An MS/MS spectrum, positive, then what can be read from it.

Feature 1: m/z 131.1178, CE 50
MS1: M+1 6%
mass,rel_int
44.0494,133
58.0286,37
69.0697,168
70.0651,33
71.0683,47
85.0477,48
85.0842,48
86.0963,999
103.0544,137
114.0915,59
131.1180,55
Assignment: C6H15N2O+; most likely C6H14N2O as [M+H]+. No structure assigned. Class: Carboxylic acids and derivatives. tR 238 s.
Candidates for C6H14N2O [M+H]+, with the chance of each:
- N-(5-aminopentyl)formamide, NCCCCCNC=O 32%
- N-(1-aminopentyl)formamide, CCCCC(N)NC=O 4%
- something else 64%
Annotated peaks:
- 131.1180 = precursor
- 114.0915 = C6H12NO+ (NH3 lost)
- 86.0963 = C5H12N+ (CH3NO lost)
- 69.0697 = C5H9+ (CH6N2O lost)
- 44.0494 = C2H6N+ (C4H9NO lost)

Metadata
Source: Escherichia coli
Mass spectrometer: Thermo Orbitrap Exploris 240
Treatment: untreated growth control
Time: 2 h
Material: culture supernatant
Strain: clinical isolate
Run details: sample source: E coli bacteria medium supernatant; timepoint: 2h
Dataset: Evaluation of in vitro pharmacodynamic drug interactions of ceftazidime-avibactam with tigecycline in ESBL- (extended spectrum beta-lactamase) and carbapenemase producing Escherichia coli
